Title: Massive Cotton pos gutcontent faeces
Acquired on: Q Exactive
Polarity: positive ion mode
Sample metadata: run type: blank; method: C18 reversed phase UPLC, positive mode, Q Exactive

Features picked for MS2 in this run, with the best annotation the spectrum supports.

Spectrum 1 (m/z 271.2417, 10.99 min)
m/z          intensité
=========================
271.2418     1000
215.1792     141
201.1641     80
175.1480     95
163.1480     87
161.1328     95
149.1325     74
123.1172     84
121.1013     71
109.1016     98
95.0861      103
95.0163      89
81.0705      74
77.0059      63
Ion formula C20H31+; adduct and structure open. Estimated probability 1.00.
Assigned peaks: 81.0705 C6H9+ loss of C14H22; 95.0861 C7H11+ loss of C13H20; 109.1016 C8H13+ loss of C12H18; 121.1013 C9H13+ loss of C11H18; 123.1172 C9H15+ loss of C11H16; 149.1325 C11H17+ loss of C9H14; 161.1328 C12H17+ loss of C8H14; 163.1480 C12H19+ loss of C8H12; 175.1480 C13H19+ loss of C7H12; 201.1641 C15H21+ loss of C5H10; 215.1792 C16H23+ loss of C4H8; 271.2418 precursor

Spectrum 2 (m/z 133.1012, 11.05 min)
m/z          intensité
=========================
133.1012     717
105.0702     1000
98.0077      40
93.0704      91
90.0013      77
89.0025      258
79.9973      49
Ion formula C10H13+; adduct and structure open. Estimated probability 1.00.
Assigned peaks: 93.0704 C7H9+ loss of C3H4; 105.0702 C8H9+ loss of C2H4; 133.1012 precursor

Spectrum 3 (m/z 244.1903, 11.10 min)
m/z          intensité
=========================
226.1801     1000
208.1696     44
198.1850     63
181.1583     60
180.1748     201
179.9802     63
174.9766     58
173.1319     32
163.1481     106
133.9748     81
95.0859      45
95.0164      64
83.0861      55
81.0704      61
Likely formula C13H25NO3 ([M+H]+, ion C13H26NO3+). Class: Fatty Acyls. Estimated probability 0.96.
Chance of each structure for C13H25NO3 [M+H]+: 13-amino-13-oxotridecanoic acid, NC(=O)CCCCCCCCCCCC(=O)O (in silico) (21%); none of these (79%)
Assigned peaks: 81.0704 C6H9+ loss of C7H17NO3; 83.0861 C6H11+ loss of C7H15NO3; 95.0859 C7H11+ loss of C6H15NO3; 163.1481 C12H19+ loss of CH7NO3; 180.1748 C12H22N+ loss of CH2O2 + H2O; 181.1583 C12H21O+ loss of CH5NO2; 198.1850 C12H24NO+ loss of CH2O2; 208.1696 C13H22NO+ loss of 2 H2O; 226.1801 C13H24NO2+ loss of H2O

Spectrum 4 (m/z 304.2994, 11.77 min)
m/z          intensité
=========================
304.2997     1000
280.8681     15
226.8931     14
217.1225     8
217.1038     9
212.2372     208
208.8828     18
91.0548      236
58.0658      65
[M]+ of C21H38N: Benzododecinium, CCCCCCCCCCCC[N+](C)(C)Cc1ccccc1, or an isomer much like it. Class: Benzene and substituted derivatives. Estimated probability 0.95.
Chance of each structure for C21H38N [M]+: Benzododecinium, CCCCCCCCCCCC[N+](C)(C)Cc1ccccc1 (95%); none of these (5%)
Assigned peaks: 58.0658 C3H8N+; 91.0548 C7H7+; 212.2372 C14H30N+ loss of C7H8; 304.2997 precursor

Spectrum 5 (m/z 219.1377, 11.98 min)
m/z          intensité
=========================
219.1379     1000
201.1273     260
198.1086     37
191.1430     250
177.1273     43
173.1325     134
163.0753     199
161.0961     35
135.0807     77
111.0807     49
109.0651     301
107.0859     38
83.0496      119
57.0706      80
Ion formula C14H19O2+; adduct and structure open. Estimated probability 1.00.
Assigned peaks: 57.0706 C4H9+ loss of C10H10O2; 83.0496 C5H7O+ loss of C9H12O; 107.0859 C8H11+ loss of C6H8O2; 109.0651 C7H9O+ loss of C7H10O; 111.0807 C7H11O+ loss of C7H8O; 135.0807 C9H11O+ loss of C5H8O; 161.0961 C11H13O+ loss of C3H6O; 163.0753 C10H11O2+ loss of C4H8; 173.1325 C13H17+ loss of CH2O2; 177.1273 C12H17O+ loss of C2H2O; 191.1430 C13H19O+ loss of CO; 201.1273 C14H17O+ loss of H2O; 219.1379 precursor

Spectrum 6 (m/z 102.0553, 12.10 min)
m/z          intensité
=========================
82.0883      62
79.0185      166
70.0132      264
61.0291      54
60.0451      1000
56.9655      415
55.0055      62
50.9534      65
Ion formula C4H8NO2+; adduct and structure open. Class: Carboxylic acids and derivatives. Estimated probability 0.99.
Assigned peaks: 60.0451 C2H6NO+ loss of C2H2O; 61.0291 C2H5O2+ loss of C2H3N

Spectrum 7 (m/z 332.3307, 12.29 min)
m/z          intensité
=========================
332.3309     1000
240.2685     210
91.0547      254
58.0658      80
[M]+ of C23H42N: Benzyl-dimethyl-tetradecylammonium, CCCCCCCCCCCCCC[N+](C)(C)Cc1ccccc1, or an isomer much like it. Class: Benzene and substituted derivatives. Estimated probability 0.97.
Chance of each structure for C23H42N [M]+: Benzyl-dimethyl-tetradecylammonium, CCCCCCCCCCCCCC[N+](C)(C)Cc1ccccc1 (97%); none of these (3%)
Assigned peaks: 58.0658 C3H8N+; 91.0547 C7H7+; 240.2685 C16H34N+ loss of C7H8; 332.3309 precursor

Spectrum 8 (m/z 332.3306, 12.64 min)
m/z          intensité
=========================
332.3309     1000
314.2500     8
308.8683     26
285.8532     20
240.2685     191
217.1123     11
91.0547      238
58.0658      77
[M]+ of C23H42N: Benzyl-dimethyl-tetradecylammonium, CCCCCCCCCCCCCC[N+](C)(C)Cc1ccccc1, or an isomer much like it. Class: Benzene and substituted derivatives. Estimated probability 0.94.
Chance of each structure for C23H42N [M]+: Benzyl-dimethyl-tetradecylammonium, CCCCCCCCCCCCCC[N+](C)(C)Cc1ccccc1 (94%); none of these (6%)
Assigned peaks: 58.0658 C3H8N+; 91.0547 C7H7+; 240.2685 C16H34N+ loss of C7H8; 332.3309 precursor

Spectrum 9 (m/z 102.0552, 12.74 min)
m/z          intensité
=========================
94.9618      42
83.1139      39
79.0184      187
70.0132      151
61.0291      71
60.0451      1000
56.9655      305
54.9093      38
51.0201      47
Ion formula C4H8NO2+; adduct and structure open. Class: Carboxylic acids and derivatives. Estimated probability 0.99.
Assigned peaks: 60.0451 C2H6NO+ loss of C2H2O; 61.0291 C2H5O2+ loss of C2H3N

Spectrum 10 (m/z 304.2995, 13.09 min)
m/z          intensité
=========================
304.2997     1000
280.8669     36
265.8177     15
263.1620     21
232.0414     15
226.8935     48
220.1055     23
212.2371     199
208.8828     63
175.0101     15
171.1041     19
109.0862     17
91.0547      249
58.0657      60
[M]+ of C21H38N: Benzododecinium, CCCCCCCCCCCC[N+](C)(C)Cc1ccccc1, or an isomer much like it. Class: Benzene and substituted derivatives. Estimated probability 0.96.
Chance of each structure for C21H38N [M]+: Benzododecinium, CCCCCCCCCCCC[N+](C)(C)Cc1ccccc1 (96%); none of these (4%)
Assigned peaks: 58.0657 C3H8N+; 91.0547 C7H7+; 212.2371 C14H30N+ loss of C7H8; 304.2997 precursor

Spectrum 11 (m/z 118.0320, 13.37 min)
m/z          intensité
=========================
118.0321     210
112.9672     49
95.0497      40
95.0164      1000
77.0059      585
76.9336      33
No annotation.

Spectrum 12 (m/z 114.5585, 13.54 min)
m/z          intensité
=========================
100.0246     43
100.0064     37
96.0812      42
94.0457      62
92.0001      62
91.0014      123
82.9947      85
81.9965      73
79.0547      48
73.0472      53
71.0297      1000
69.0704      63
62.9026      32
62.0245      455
No annotation.

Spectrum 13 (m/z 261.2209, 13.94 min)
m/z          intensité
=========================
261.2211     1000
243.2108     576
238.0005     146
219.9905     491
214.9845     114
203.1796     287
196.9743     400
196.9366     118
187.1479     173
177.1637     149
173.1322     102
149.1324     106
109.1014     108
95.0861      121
Ion formula C18H29O+; adduct and structure open. Estimated probability 1.00.
Assigned peaks: 95.0861 C7H11+ loss of C11H18O; 109.1014 C8H13+ loss of C10H16O; 149.1324 C11H17+ loss of C7H12O; 173.1322 C13H17+ loss of C5H12O; 177.1637 C13H21+ loss of C5H8O; 187.1479 C14H19+ loss of C4H10O; 203.1796 C15H23+ loss of C3H6O; 243.2108 C18H27+ loss of H2O; 261.2211 precursor

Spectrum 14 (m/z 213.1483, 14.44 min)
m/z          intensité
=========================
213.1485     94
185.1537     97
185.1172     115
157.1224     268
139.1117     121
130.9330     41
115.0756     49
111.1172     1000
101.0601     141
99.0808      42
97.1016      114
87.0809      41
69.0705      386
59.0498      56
Ion formula C12H21O3+; adduct and structure open. Estimated probability 1.00.
Assigned peaks: 59.0498 C3H7O+ loss of C9H14O2; 69.0705 C5H9+ loss of C7H12O3; 87.0809 C5H11O+ loss of C7H10O2; 97.1016 C7H13+ loss of C5H8O3; 99.0808 C6H11O+ loss of C6H10O2; 101.0601 C5H9O2+ loss of C7H12O; 111.1172 C8H15+ loss of C4H6O3; 115.0756 C6H11O2+ loss of C6H10O; 139.1117 C9H15O+ loss of C3H6O2; 157.1224 C9H17O2+ loss of C3H4O; 185.1172 C10H17O3+ loss of C2H4; 185.1537 C11H21O2+ loss of CO; 213.1485 precursor

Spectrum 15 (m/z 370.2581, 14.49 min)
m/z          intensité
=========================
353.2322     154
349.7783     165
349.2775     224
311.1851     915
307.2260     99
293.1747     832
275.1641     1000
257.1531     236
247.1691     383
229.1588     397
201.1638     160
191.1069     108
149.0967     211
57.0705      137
Likely formula C20H32O5 ([M+NH4]+, ion C20H36NO5+). Estimated probability 0.91.
Assigned peaks: 57.0705 C4H9+; 149.0967 C10H13O+; 191.1069 C12H15O2+ loss of C8H21NO3; 201.1638 C15H21+ loss of C5H15NO5; 275.1641 C17H23O3+ loss of C3H13NO2; 293.1747 C17H25O4+ loss of C3H11NO; 311.1851 C17H27O5+ loss of C3H9N; 353.2322 C20H33O5+ loss of NH3

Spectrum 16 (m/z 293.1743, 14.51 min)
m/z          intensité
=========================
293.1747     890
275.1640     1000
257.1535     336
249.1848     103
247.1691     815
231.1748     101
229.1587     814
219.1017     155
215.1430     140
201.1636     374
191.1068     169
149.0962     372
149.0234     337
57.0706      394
Ion formula C17H25O4+; adduct and structure open. Estimated probability 1.00. May be an in-source fragment of 15.
Assigned peaks: 57.0706 C4H9+; 149.0234 C8H5O3+ loss of C9H20O; 149.0962 C10H13O+ loss of C7H12O3; 191.1068 C12H15O2+ loss of C5H10O2; 201.1636 C15H21+ loss of C2H4O4; 215.1430 C15H19O+ loss of C2H6O3; 219.1017 C13H15O3+ loss of C4H10O; 229.1587 C16H21O+ loss of CH2O2 + H2O; 231.1748 C16H23O+ loss of CH2O3; 247.1691 C16H23O2+ loss of CH2O2; 249.1848 C16H25O2+ loss of CO2; 257.1535 C17H21O2+ loss of 2 H2O; 275.1640 C17H23O3+ loss of H2O; 293.1747 precursor

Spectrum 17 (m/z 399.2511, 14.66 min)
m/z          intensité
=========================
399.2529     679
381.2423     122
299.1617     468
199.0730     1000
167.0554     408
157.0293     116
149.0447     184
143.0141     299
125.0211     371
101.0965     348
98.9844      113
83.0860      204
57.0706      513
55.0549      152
C18H39O7P, seen as [M+H]+; assigned to Tri(butoxyethyl)phosphate, CCCCOCCOP(=O)(OCCOCCCC)OCCOCCCC. Class: Organic phosphoric acids and derivatives. Estimated probability 0.91.
Chance of each structure for C18H39O7P [M+H]+: Tri(butoxyethyl)phosphate, CCCCOCCOP(=O)(OCCOCCCC)OCCOCCCC (91%); none of these (9%)
Assigned peaks: 55.0549 C4H7+; 57.0706 C4H9+ (*CCCC); 83.0860 C6H11+; 98.9844 H4O4P+; 101.0965 C6H13O+ (*CCOCCCC); 199.0730 C6H16O5P+; 299.1617 C12H28O6P+ (*OP(=O)(OCCOCCCC)OCCOCCCC); 381.2423 C18H38O6P+ loss of H2O; 399.2529 precursor

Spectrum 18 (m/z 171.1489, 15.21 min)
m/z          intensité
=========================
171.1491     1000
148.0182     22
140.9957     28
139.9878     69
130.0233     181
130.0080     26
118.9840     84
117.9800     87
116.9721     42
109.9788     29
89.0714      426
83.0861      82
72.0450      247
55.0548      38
Likely formula C9H18N2O ([M+H]+, ion C9H19N2O+). Estimated probability 0.97.
Chance of each structure for C9H18N2O [M+H]+: 3-Cyclohexyl-1,1-dimethylurea, CN(C)C(=O)NC1CCCCC1 (16%); none of these (84%)
Assigned peaks: 55.0548 C4H7+ loss of C5H12N2O; 72.0450 C3H6NO+ loss of C6H13N; 83.0861 C6H11+ loss of C3H8N2O; 89.0714 C3H9N2O+ loss of C6H10; 171.1491 precursor

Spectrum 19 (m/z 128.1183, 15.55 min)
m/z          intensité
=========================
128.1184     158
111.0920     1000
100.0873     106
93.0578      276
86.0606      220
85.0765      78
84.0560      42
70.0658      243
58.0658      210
Ion formula C6H14N3+; adduct and structure open. Estimated probability 1.00.
Chance of each structure for C6H13N3 [M+H]+: 3-(3-aminopropylamino)propanenitrile, N#CCCNCCCN (10%); (2-methyl-1,4,5,6-tetrahydropyrimidin-6-yl)methanamine, CC1=NCCC(CN)N1 (6%); none of these (84%)
Assigned peaks: 58.0658 C3H8N+ loss of C3H6N2; 70.0658 C4H8N+ loss of C2H6N2; 84.0560 C3H6N3+ loss of C3H8; 85.0765 C4H9N2+ loss of C2H5N; 100.0873 C4H10N3+ loss of C2H4; 111.0920 C6H11N2+ loss of NH3; 128.1184 precursor

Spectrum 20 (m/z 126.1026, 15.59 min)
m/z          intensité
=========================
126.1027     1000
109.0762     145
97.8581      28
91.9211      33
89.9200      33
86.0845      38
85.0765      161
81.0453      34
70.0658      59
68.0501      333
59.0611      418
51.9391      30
Ion formula C6H12N3+; adduct and structure open. Estimated probability 1.00.
Assigned peaks: 59.0611 C2H7N2+ loss of C4H5N; 68.0501 C4H6N+ loss of C2H6N2; 70.0658 C4H8N+ loss of C2H4N2; 81.0453 C4H5N2+ loss of C2H7N; 85.0765 C4H9N2+ loss of C2H3N; 109.0762 C6H9N2+ loss of NH3; 126.1027 precursor
